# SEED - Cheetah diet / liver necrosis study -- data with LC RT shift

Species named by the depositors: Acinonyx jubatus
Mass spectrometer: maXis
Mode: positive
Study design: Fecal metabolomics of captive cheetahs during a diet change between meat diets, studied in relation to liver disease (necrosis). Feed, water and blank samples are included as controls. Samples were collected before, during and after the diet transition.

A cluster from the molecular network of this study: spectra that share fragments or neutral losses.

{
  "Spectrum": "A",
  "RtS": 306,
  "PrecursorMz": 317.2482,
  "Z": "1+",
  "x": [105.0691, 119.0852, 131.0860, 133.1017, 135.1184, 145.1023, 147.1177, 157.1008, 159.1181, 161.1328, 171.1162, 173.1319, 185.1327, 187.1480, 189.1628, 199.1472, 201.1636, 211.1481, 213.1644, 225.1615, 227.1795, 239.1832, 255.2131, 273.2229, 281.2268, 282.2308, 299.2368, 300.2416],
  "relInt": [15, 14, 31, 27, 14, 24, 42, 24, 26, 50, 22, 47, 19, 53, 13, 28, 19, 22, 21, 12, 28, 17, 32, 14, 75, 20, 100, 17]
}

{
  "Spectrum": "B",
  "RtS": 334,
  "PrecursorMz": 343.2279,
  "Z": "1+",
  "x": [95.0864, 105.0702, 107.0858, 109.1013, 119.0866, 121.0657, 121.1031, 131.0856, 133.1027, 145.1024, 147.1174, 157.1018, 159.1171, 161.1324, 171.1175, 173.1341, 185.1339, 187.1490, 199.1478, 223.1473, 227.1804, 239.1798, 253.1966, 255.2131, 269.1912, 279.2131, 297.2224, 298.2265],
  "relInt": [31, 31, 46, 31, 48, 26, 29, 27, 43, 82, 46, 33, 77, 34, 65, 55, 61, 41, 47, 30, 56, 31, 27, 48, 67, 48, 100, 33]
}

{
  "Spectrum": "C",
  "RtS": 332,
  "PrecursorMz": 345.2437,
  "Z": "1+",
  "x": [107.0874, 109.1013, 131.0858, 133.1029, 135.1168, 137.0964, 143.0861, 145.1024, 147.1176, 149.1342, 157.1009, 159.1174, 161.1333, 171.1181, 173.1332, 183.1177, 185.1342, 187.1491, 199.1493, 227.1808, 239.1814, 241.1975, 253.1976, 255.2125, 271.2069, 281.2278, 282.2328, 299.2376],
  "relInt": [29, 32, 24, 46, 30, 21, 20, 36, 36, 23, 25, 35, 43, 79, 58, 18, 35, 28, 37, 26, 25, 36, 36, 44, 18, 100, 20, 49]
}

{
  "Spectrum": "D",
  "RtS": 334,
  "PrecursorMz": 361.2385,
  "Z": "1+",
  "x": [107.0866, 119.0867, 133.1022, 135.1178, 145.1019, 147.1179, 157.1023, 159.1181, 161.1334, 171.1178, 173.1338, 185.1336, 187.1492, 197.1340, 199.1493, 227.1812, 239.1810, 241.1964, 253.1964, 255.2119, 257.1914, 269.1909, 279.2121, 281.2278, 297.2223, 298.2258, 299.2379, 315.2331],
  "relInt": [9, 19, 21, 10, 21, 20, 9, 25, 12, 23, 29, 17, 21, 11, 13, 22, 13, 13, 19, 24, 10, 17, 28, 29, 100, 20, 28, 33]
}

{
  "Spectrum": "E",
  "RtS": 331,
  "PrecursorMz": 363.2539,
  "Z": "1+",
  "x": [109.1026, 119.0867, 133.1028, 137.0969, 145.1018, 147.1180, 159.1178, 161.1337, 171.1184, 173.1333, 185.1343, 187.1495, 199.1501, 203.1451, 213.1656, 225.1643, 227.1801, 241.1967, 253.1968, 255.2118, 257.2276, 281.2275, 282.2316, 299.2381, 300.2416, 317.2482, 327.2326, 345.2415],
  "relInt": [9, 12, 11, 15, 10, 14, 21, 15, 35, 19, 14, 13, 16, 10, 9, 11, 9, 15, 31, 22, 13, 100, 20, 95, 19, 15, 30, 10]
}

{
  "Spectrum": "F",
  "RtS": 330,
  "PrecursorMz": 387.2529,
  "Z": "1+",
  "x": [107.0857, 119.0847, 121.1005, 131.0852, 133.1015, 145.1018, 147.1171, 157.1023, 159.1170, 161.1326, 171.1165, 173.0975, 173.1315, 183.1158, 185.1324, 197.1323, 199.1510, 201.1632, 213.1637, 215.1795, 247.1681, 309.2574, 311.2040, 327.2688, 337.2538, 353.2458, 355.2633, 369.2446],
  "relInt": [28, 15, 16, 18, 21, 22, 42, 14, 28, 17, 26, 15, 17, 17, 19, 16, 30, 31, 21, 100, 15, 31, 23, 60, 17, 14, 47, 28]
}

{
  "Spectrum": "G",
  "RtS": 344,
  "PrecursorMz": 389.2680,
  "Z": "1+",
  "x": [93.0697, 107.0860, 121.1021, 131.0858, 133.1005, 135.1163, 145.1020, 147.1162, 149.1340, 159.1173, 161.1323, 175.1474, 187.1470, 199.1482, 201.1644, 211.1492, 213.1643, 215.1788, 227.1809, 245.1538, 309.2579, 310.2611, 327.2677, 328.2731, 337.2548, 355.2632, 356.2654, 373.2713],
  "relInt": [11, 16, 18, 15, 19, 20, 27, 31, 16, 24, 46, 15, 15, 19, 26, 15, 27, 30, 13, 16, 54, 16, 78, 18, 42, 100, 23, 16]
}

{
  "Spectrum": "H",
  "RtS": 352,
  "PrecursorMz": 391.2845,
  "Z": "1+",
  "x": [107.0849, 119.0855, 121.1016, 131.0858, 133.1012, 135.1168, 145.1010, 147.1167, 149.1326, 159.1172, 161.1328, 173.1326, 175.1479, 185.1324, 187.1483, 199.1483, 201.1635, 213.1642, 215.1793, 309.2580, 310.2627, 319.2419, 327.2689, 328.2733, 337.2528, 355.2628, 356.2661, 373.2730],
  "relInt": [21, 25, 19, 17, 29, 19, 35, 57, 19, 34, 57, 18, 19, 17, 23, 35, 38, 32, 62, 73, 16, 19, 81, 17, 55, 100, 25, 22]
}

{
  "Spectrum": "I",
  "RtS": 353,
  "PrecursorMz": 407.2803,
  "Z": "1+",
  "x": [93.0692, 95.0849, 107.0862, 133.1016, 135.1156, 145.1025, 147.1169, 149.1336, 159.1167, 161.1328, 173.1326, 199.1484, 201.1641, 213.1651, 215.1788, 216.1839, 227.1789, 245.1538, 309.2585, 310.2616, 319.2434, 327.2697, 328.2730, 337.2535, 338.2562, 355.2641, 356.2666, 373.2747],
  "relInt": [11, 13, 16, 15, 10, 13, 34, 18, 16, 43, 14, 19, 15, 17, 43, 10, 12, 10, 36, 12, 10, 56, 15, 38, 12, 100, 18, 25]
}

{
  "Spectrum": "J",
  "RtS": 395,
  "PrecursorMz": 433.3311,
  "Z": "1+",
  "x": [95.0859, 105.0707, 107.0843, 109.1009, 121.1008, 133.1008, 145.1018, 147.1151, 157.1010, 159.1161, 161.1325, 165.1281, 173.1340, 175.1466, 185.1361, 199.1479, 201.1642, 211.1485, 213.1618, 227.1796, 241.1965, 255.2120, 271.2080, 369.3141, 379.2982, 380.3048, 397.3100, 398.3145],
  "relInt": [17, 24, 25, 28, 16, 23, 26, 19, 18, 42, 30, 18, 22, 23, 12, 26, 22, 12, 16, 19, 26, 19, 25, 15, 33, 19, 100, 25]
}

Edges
H - G: 2.0165 (+H2)
I - H: 15.9958 (+O)
H - F: 4.0316 (+H4)
J - H: 42.0466 (+C3H6)
H - E: 28.0305 (+C2H4)
E - C: 18.0102 (+H2O)
E - D: 2.0154 (+H2)
E - B: 20.0260 (+H4O)
C - A: 27.9955 (+CO)

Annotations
H: The precursor loses H4O2 (two waters) to 355.2628. 12-Ketolithocholic acid, C24H38O4, [M+H]+, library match (level 2). SMILES CC(CCC(=O)O)C1CCC2C3CCC4CC(O)CCC4(C)C3CC(=O)C12C
G: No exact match. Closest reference: 6a,12a-Dihydroxylithocholic acid, CC(CCC(=O)O)C1CCC2C3CC(O)C4CC(O)CCC4(C)C3CC(O)C12C ([M+H-H2O]+ 391.2843), shifted by -2.0157 (-H2). Ion formula C24H37O4+. The scaffold is a hypothesis.
I: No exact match. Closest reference: 12-Ketolithocholic acid, CC(CCC(=O)O)C1CCC2C3CCC4CC(O)CCC4(C)C3CC(=O)C12C ([M+H-H2O]+ 373.2737), shifted by +34.0055 (+H2O2). Ion formula C24H39O5+. Probably two hydroxyls across a double bond; the site is not known. Treat the relationship as a lead only.
F: Main product ions: 215.1795 C16H23+, 147.1171 C11H15+. The ion is C24H35O4+.
J: The ion is C27H45O4+. Likely class: Steroids and steroid derivatives.
E: The ion is C22H35O4+.
C: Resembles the [M+H-H2O]+ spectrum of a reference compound (C=C1CCC2C(C)(C(=O)O)CCCC2(C)C1CCC(=CCO)CO, m/z 319.2268); the precursor differs by +C2H2. Ion formula C22H33O3+. The link is tentative.
D: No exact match. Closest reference: 7beta,18-Dihydroxykaurenolide, C=C1CC23CC1CCC2C1(C)CCCC2(CO)C(=O)OC(C21)C3O ([M+H]+ 333.2060), shifted by +28.0313 (+C2H4). Ion C22H33O4+, neutral C22H32O4. Treat the relationship as a lead only.
B: The ion is C22H31O3+.
A: C21H33O2+; most likely C21H32O2 as [M+H]+. No structure assigned.
